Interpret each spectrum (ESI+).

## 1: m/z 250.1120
m/z: 56.9653 Int.: 39; m/z: 69.0702 Int.: 180 C5H9+; m/z: 79.0543 Int.: 30; m/z: 81.0699 Int.: 52 C6H9+; m/z: 84.9598 Int.: 33; m/z: 93.0699 Int.: 30; m/z: 95.0856 Int.: 34; m/z: 134.0460 Int.: 39; m/z: 137.0599 Int.: 97; m/z: 182.0495 Int.: 999 C6H8N5S+ (C5H8 lost); m/z: 184.9692 Int.: 62; m/z: 194.0494 Int.: 157 C7H8N5S+ (C4H8 lost); m/z: 226.9543 Int.: 42; m/z: 250.1120 Int.: 570 C11H16N5S+ precursor
Which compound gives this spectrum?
C11H16N5S+; most likely C11H15N5S as [M+H]+. No structure assigned. Elutes at 4.2 min.
Ranked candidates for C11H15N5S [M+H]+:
  N-(3-methylbut-2-enyl)-2-methylsulfanyl-7H-purin-6-amine, CSc1nc(NCC=C(C)C)c2[nH]cnc2n1: 0.52
  something else: 0.48

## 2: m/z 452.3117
m/z: 81.0701 Int.: 72 C6H9+; m/z: 89.0596 Int.: 100; m/z: 95.0603 Int.: 83 C5H7N2+; m/z: 95.0854 Int.: 106 C7H11+; m/z: 110.0712 Int.: 722 C5H8N3+; m/z: 112.0870 Int.: 69 C5H10N3+; m/z: 131.0857 Int.: 106 C10H11+; m/z: 145.1011 Int.: 67 C11H13+; m/z: 156.0768 Int.: 300 C6H10N3O2+; m/z: 173.0960 Int.: 71 C12H13O+; m/z: 381.2796 Int.: 71; m/z: 393.1503 Int.: 88; m/z: 406.3062 Int.: 162 C23H40N3O3+ (CH2O2 lost); m/z: 452.3121 Int.: 999 C24H42N3O5+ precursor
What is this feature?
C24H42N3O5+; most likely C24H41N3O5 as [M+H]+. No structure assigned. Elutes at 4.5 min.
Ranked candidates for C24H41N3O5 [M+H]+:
  O=C(O)CCCCCCCCCCCCCCCCC(=O)NC(Cc1cnc[nH]1)C(=O)O (in silico): 0.13
  something else: 0.87

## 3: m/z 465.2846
m/z: 81.0699 Int.: 297 C6H9+; m/z: 85.0648 Int.: 999 C5H9O+; m/z: 89.0596 Int.: 564; m/z: 99.0803 Int.: 359 C6H11O+; m/z: 111.0804 Int.: 817 C7H11O+; m/z: 119.0855 Int.: 345 C9H11+; m/z: 131.0853 Int.: 292 C10H11+; m/z: 133.1011 Int.: 291; m/z: 147.1168 Int.: 296 C11H15+; m/z: 173.1323 Int.: 277 C13H17+; m/z: 207.1373 Int.: 262 C13H19O2+; m/z: 227.2007 Int.: 260 C14H27O2+; m/z: 389.2317 Int.: 353 C23H33O5+ (C3H8O2 lost); m/z: 429.2638 Int.: 369 C26H37O5+ (2 H2O lost)
Best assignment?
Composition C26H41O7+; not identified further. Elutes at 3.9 min.

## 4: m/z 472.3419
m/z: 89.0598 Int.: 149; m/z: 107.0854 Int.: 122 C8H11+; m/z: 123.0804 Int.: 247 C8H11O+; m/z: 135.0804 Int.: 652 C9H11O+; m/z: 147.0805 Int.: 422 C10H11O+; m/z: 147.1169 Int.: 111 C11H15+; m/z: 149.0961 Int.: 285 C10H13O+; m/z: 161.1326 Int.: 448 C12H17+; m/z: 255.2104 Int.: 422 C19H27+; m/z: 273.2209 Int.: 999 C19H29O+; m/z: 383.2954 Int.: 105 C26H39O2+ (C3H7NO2 lost); m/z: 395.2947 Int.: 206 C27H39O2+ (C2H7NO2 lost); m/z: 412.3212 Int.: 654 C27H42NO2+ (C2H4O2 lost); m/z: 443.3156 Int.: 264 C28H43O4+ (CH3N lost)
Best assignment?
Composition C29H46NO4+; not identified further. Elutes at 4.5 min.

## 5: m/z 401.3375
m/z: 55.0548 Int.: 69 C4H7+; m/z: 67.0545 Int.: 85 C5H7+; m/z: 72.0810 Int.: 605 C4H10N+; m/z: 81.0699 Int.: 105 C6H9+; m/z: 86.0964 Int.: 72 C5H12N+; m/z: 93.0699 Int.: 80 C7H9+; m/z: 95.0854 Int.: 162 C7H11+; m/z: 109.1013 Int.: 121 C8H13+; m/z: 348.2895 Int.: 108 C22H38NO2+ (2 H2O + NH3 lost); m/z: 365.3177 Int.: 113 C22H41N2O2+ (2 H2O lost); m/z: 366.3001 Int.: 257 C22H40NO3+ (H2O + NH3 lost); m/z: 383.3281 Int.: 186 C22H43N2O3+ (H2O lost); m/z: 384.3095 Int.: 102 C22H42NO4+ (NH3 lost); m/z: 401.3373 Int.: 999 C22H45N2O4+ precursor
Which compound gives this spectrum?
C22H45N2O4+; most likely C22H44N2O4 as [M+H]+. No structure assigned. Elutes at 4.5 min.

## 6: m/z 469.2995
m/z: 67.0546 Int.: 41 C5H7+; m/z: 81.0700 Int.: 98 C6H9+; m/z: 85.0649 Int.: 53 C5H9O+; m/z: 89.0597 Int.: 207 C4H9O2+; m/z: 93.0700 Int.: 44 C7H9+; m/z: 95.0854 Int.: 65 C7H11+; m/z: 99.0804 Int.: 68 C6H11O+; m/z: 107.0855 Int.: 51 C8H11+; m/z: 123.1167 Int.: 42 C9H15+; m/z: 133.0860 Int.: 93; m/z: 133.1010 Int.: 44; m/z: 143.1067 Int.: 999 C8H15O2+; m/z: 213.1483 Int.: 132 C12H21O3+; m/z: 237.0756 Int.: 112 C12H13O5+
Which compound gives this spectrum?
C22H45O10+; most likely C22H44O10 as [M+H]+. No structure assigned. Elutes at 4.4 min.
Ranked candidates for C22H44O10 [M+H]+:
  CCCCCC(=O)OCCOCCOCCOCCOCCOCCOCCOCCO: 0.36
  something else: 0.64

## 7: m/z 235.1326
m/z: 56.9653 Int.: 340; m/z: 67.0546 Int.: 256 C5H7+; m/z: 91.0541 Int.: 421 C7H7+; m/z: 105.0698 Int.: 674 C8H9+; m/z: 117.0698 Int.: 321 C9H9+; m/z: 119.0853 Int.: 264 C9H11+; m/z: 129.0696 Int.: 357 C10H9+; m/z: 131.0857 Int.: 445 C10H11+; m/z: 133.1011 Int.: 727; m/z: 134.9962 Int.: 311; m/z: 142.0776 Int.: 552 C11H10+•; m/z: 175.1116 Int.: 999 C12H15O+ (C2H4O2 lost); m/z: 212.9642 Int.: 607; m/z: 235.1320 Int.: 652 C14H19O3+ precursor
What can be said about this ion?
Composition C14H19O3+; not identified further. Elutes at 4.4 min.

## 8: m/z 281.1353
m/z: 69.0702 Int.: 38 C5H9+; m/z: 81.0699 Int.: 141 C6H9+; m/z: 83.0856 Int.: 42 C6H11+; m/z: 93.0699 Int.: 36 C7H9+; m/z: 95.0856 Int.: 59 C7H11+; m/z: 121.1012 Int.: 119 C9H13+; m/z: 139.1117 Int.: 336 C9H15O+; m/z: 199.1329 Int.: 37 C11H19O3+ (C2H3NaO2 lost); m/z: 216.9518 Int.: 38; m/z: 221.1149 Int.: 743 C11H18NaO3+ (C2H4O2 lost); m/z: 222.1190 Int.: 37; m/z: 234.9510 Int.: 300; m/z: 257.9674 Int.: 221; m/z: 281.1355 Int.: 999 C13H22NaO5+ precursor
Identity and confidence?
C13H22NaO5+; most likely C13H22O5 as [M+Na]+. No structure assigned. This ion alone may not settle the call. Elutes at 4.1 min.

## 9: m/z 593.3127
m/z: 71.0495 Int.: 36 C4H7O+; m/z: 73.0286 Int.: 42 C3H5O2+; m/z: 87.0440 Int.: 200 C4H7O2+; m/z: 89.0597 Int.: 595 C4H9O2+; m/z: 95.0489 Int.: 28 C6H7O+; m/z: 103.0387 Int.: 36 C4H7O3+; m/z: 131.0706 Int.: 30 C6H11O3+; m/z: 133.0861 Int.: 257; m/z: 177.1120 Int.: 43 C8H17O4+; m/z: 180.1010 Int.: 31; m/z: 303.1693 Int.: 38; m/z: 343.1883 Int.: 30; m/z: 447.3425 Int.: 31; m/z: 593.3143 Int.: 999 C26H50NaO13+ precursor
Identity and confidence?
C26H50NaO13+; most likely C26H50O13 as [M+Na]+. No structure assigned. This ion alone may not settle the call. Elutes at 3.8 min.

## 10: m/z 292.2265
m/z: 57.0339 Int.: 35 C3H5O+; m/z: 81.0700 Int.: 31 C6H9+; m/z: 93.0697 Int.: 25 C7H9+; m/z: 95.0855 Int.: 34 C7H11+; m/z: 108.0807 Int.: 22 C7H10N+; m/z: 133.1009 Int.: 30; m/z: 143.1064 Int.: 23 C8H15O2+; m/z: 151.1118 Int.: 29 C10H15O+; m/z: 166.0863 Int.: 29 C9H12NO2+; m/z: 168.1016 Int.: 52 C9H14NO2+; m/z: 233.1147 Int.: 71; m/z: 269.0624 Int.: 25; m/z: 274.2158 Int.: 180 C18H28NO+ (H2O lost); m/z: 292.2265 Int.: 999 C18H30NO2+ precursor
Best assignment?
Composition C18H30NO2+; not identified further. Elutes at 4.2 min.

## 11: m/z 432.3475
m/z: 89.0581 Int.: 213; m/z: 89.0643 Int.: 39; m/z: 112.0737 Int.: 94; m/z: 133.0839 Int.: 145; m/z: 133.1007 Int.: 39; m/z: 140.1048 Int.: 50; m/z: 161.1304 Int.: 39; m/z: 162.1275 Int.: 77 C11H16N+; m/z: 175.1114 Int.: 54 C12H15O+; m/z: 177.1100 Int.: 40; m/z: 235.1330 Int.: 54 C14H19O3+; m/z: 414.3366 Int.: 999 C27H44NO2+ (H2O lost); m/z: 415.3399 Int.: 145; m/z: 432.3475 Int.: 513 C27H46NO3+ precursor
Annotation?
Composition C27H46NO3+; not identified further. Elutes at 4.6 min.

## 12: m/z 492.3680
m/z: 73.0286 Int.: 46 C3H5O2+; m/z: 80.0544 Int.: 24; m/z: 87.0440 Int.: 38; m/z: 89.0597 Int.: 118; m/z: 100.0755 Int.: 47 C5H10NO+; m/z: 102.0675 Int.: 24; m/z: 128.0705 Int.: 130 C6H10NO2+; m/z: 133.0859 Int.: 56; m/z: 299.2358 Int.: 28; m/z: 367.1255 Int.: 21; m/z: 474.3575 Int.: 999 C29H48NO4+ (H2O lost); m/z: 475.3607 Int.: 131; m/z: 492.3691 Int.: 27 C29H50NO5+ precursor
Which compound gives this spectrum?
C29H50NO5+; most likely C29H49NO5 as [M+H]+. No structure assigned. Class: Steroids and steroid derivatives. Elutes at 4.0 min.

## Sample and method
Source: Homo sapiens
MS platform: Q Exactive
Study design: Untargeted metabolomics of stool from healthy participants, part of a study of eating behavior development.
Method: C18 RP-UHPLC, Q Exactive, positive mode
Material: stool
Extract: ethanol-water (9:1)
Clinical group: healthy
Data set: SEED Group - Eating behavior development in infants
